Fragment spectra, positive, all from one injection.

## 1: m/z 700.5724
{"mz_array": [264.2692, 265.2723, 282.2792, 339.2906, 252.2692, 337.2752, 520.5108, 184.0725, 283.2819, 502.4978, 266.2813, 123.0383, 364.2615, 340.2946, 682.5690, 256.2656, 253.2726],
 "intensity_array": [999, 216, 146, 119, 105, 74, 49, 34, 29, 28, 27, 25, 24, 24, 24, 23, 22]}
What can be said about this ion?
Fragments are those of a hexosylceramide. Mass fits HexCer 18:1;O2/16:0, C40H77NO8, as [M+H]+. Double-bond positions are not determined. RT = 713 s.
Annotated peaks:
  252.2692: C17H34N+
  264.2692: C18H34N+
  282.2792: C18H36NO+
  337.2752: C21H37O3+
  339.2906: C21H39O3+
  520.5108: C34H66NO2+

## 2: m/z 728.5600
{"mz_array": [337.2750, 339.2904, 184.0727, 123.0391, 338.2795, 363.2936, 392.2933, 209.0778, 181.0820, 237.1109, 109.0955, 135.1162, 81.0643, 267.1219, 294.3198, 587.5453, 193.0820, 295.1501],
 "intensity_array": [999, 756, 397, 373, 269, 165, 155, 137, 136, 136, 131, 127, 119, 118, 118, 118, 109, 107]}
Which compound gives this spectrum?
Ion formula C41H79NO7P+; adduct and structure open. Likely class: Glycerophospholipids. RT = 734 s.
Annotated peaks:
  135.1162: C10H15+
  184.0727: C5H15NO4P+
  337.2750: C21H37O3+
  339.2904: C21H39O3+
  363.2936: C26H37N+•

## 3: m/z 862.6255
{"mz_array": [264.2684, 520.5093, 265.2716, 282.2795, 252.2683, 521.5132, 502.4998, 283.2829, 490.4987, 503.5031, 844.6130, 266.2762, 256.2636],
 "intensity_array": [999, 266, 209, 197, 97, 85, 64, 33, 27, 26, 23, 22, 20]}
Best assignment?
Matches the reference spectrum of Hex2Cer 18:1;O2/16:0: C46H87NO13, ion [M+H]+. Class: dihexosylceramide. RT = 687 s.
Annotated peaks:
  252.2683: C17H34N+
  256.2636: C16H34NO+
  264.2684: C18H34N+
  282.2795: C18H36NO+
  490.4987: C33H64NO+
  502.4998: C34H64NO+
  520.5093: C34H66NO2+
  844.6130: C46H86NO12+ (H2O lost)

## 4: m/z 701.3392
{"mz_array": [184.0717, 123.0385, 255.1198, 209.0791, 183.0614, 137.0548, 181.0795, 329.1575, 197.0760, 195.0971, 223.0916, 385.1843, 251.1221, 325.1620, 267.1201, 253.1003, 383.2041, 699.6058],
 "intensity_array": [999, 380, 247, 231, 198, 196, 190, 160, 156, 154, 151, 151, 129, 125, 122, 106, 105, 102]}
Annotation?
Level 4: C42H47F3N2O2S | [M+H]+. RT = 810 s.
Annotated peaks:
  137.0548: C4H10FN2S+
  181.0795: C9H13N2S+
  184.0717: C10H13FS+•
  329.1575: C20H25O2S+
  383.2041: C24H31O2S+

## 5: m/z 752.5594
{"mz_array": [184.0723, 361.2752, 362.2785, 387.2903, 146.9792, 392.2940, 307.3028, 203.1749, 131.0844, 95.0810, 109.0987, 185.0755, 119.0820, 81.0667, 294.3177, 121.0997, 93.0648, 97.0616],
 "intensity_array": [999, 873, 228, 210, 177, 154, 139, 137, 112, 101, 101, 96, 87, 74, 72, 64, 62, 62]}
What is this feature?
Likely formula C43H78NO7P ([M+H]+, ion C43H79NO7P+). Likely class: Glycerophospholipids. RT = 661 s.
Annotated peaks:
  184.0723: C9H12O4+•
  361.2752: C23H37O3+
  387.2903: C25H39O3+

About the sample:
Source: Homo sapiens
Acquired on: maXis
Preparation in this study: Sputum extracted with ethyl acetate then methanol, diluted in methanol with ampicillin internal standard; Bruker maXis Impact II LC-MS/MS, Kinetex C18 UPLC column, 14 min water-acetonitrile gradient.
Sample metadata: method: Bruker maXis Impact II, C18 reversed-phase LC-MS/MS; material: sputum; extract: ethyl acetate and methanol; clinical group: cystic fibrosis
Project: Longitudinal CF Sputum Samples
